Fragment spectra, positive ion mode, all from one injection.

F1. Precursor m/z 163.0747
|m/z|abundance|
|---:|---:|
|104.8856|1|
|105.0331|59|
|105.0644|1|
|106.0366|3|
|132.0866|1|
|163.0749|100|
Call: The ion is C10H11O2+. May be an in-source fragment. Retention time: 368 s.
Peaks:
m/z 105.0331 C7H5O+ (C3H6O lost)
m/z 163.0749 precursor

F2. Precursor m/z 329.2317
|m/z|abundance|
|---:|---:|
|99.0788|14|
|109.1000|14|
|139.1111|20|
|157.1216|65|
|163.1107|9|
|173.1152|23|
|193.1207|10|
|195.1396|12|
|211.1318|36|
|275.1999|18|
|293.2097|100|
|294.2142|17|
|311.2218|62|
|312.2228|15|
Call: C18H33O5+; most likely C18H32O5 as [M+H]+. No structure assigned. Retention time: 275 s.
Peaks:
m/z 99.0788 C6H11O+
m/z 109.1000 C8H13+
m/z 139.1111 C9H15O+
m/z 157.1216 C9H17O2+
m/z 163.1107 C11H15O+
m/z 173.1152 C9H17O3+
m/z 211.1318 C12H19O3+
m/z 275.1999 C18H27O2+ (3 H2O lost)
m/z 293.2097 C18H29O3+ (2 H2O lost)
m/z 311.2218 C18H31O4+ (H2O lost)

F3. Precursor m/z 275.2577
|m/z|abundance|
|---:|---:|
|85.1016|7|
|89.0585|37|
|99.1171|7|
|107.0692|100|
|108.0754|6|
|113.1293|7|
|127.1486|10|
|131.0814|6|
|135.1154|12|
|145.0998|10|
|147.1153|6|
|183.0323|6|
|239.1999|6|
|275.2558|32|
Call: C16H35O3+; most likely C16H34O3 as [M+H]+. No structure assigned. Class: Organooxygen compounds. Retention time: 347 s.
Chance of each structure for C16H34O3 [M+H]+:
38% 2-(2-dodecoxyethoxy)ethanol, CCCCCCCCCCCCOCCOCCO
62% not listed
Peaks:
m/z 85.1016 C6H13+
m/z 99.1171 C7H15+
m/z 107.0692 C4H11O3+
m/z 127.1486 C9H19+
m/z 135.1154 C10H15+
m/z 275.2558 precursor

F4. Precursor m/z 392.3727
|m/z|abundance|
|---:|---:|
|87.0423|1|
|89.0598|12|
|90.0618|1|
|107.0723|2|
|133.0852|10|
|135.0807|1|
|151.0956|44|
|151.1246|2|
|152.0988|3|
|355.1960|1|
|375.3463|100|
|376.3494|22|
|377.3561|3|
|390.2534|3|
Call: C22H50NO4+; most likely C22H46O4 as [M+NH4]+. No structure assigned. Retention time: 499 s.
Chance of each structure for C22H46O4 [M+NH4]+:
46% 2-[2-(2-hexadecoxyethoxy)ethoxy]ethanol, CCCCCCCCCCCCCCCCOCCOCCOCCO
54% not listed
Peaks:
m/z 151.0956 C6H15O4+
m/z 375.3463 C22H47O4+ (NH3 lost)

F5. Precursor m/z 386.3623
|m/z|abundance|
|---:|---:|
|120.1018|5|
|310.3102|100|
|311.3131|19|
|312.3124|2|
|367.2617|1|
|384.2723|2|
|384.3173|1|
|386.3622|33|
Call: C23H48NO3+; most likely C23H47NO3 as [M+H]+. No structure assigned. Class: Fatty Acyls. Retention time: 468 s.
Chance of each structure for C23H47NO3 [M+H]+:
25% N-[2-(2-methoxyethoxy)ethyl]octadecanamide, CCCCCCCCCCCCCCCCCC(=O)NCCOCCOC
75% not listed
Peaks:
m/z 120.1018 C5H14NO2+
m/z 310.3102 C20H40NO+ (C3H8O2 lost)
m/z 386.3622 precursor

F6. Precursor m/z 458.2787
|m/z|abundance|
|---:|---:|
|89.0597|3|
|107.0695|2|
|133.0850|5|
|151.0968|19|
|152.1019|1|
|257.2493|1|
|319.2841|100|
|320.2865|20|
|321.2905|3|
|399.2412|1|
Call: C20H44NO8S+; most likely C20H40O8S as [M+NH4]+. No structure assigned. Retention time: 353 s.
Chance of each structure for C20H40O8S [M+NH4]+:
19% CCCCCCCCCCCCOCCOCCOCCOS(=O)(=O)OC(C)=O (in silico)
81% not listed
Peaks:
m/z 133.0850 C6H13O3+
m/z 151.0968 C6H15O4+
m/z 319.2841 C18H39O4+

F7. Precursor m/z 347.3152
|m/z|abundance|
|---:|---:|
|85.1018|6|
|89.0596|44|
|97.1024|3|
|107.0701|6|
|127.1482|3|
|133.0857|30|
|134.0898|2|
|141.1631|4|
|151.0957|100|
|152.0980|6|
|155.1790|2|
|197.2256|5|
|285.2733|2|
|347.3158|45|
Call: The ion is C20H43O4+. Class: Organooxygen compounds. Retention time: 458 s.
Peaks:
m/z 85.1018 C6H13+
m/z 107.0701 C4H11O3+
m/z 141.1631 C10H21+
m/z 151.0957 C6H15O4+
m/z 197.2256 C14H29+
m/z 347.3158 precursor

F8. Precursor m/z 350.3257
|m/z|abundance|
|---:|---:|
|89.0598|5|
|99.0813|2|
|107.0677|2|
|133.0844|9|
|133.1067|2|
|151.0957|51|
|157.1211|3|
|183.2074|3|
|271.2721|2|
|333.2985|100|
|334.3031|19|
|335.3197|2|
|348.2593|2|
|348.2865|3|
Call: C19H44NO4+; most likely C19H40O4 as [M+NH4]+. No structure assigned. Class: Organooxygen compounds. Retention time: 436 s.
Chance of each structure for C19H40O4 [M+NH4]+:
50% 2-[2-(2-tridecoxyethoxy)ethoxy]ethanol, CCCCCCCCCCCCCOCCOCCOCCO
8% 2-[2-[2-(11-methyldodecoxy)ethoxy]ethoxy]ethanol, CC(C)CCCCCCCCCCOCCOCCOCCO
42% not listed
Peaks:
m/z 151.0957 C6H15O4+
m/z 333.2985 C19H41O4+ (NH3 lost)

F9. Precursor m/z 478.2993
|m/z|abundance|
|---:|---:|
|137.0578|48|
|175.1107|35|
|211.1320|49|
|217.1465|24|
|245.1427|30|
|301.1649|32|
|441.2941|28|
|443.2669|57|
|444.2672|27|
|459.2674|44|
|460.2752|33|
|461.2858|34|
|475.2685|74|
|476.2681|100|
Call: No confident match or formula. Retention time: 271 s.

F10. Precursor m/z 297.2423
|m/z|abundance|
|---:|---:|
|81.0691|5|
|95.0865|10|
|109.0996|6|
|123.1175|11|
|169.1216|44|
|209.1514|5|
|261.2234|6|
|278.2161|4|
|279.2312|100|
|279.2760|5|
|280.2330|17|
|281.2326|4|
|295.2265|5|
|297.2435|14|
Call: The ion is C18H33O3+. Retention time: 395 s.
Peaks:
m/z 81.0691 C6H9+
m/z 109.0996 C8H13+
m/z 169.1216 C10H17O2+
m/z 209.1514 C13H21O2+ (C5H12O lost)
m/z 279.2312 C18H31O2+ (H2O lost)
m/z 297.2435 precursor

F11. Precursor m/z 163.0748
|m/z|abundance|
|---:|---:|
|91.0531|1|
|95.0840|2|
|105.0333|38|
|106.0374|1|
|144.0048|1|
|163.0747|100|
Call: The ion is C10H11O2+. May be an in-source fragment. Retention time: 369 s.
Peaks:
m/z 105.0333 C7H5O+ (C3H6O lost)
m/z 163.0747 precursor

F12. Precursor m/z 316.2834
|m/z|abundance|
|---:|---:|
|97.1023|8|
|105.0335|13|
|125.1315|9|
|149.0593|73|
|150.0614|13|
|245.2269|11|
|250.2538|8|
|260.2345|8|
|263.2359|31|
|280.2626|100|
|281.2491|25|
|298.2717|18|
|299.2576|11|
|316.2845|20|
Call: The ion is C18H38NO3+. Retention time: 316 s.
Peaks:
m/z 125.1315 C9H17+
m/z 245.2269 C18H29+ (H9NO3 lost)
m/z 263.2359 C18H31O+ (2 H2O + NH3 lost)
m/z 280.2626 C18H34NO+ (2 H2O lost)
m/z 298.2717 C18H36NO2+ (H2O lost)
m/z 299.2576 C18H35O3+ (NH3 lost)
m/z 316.2845 precursor

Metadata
Species named by the depositors: Homo sapiens
MS platform: maXis
Preparation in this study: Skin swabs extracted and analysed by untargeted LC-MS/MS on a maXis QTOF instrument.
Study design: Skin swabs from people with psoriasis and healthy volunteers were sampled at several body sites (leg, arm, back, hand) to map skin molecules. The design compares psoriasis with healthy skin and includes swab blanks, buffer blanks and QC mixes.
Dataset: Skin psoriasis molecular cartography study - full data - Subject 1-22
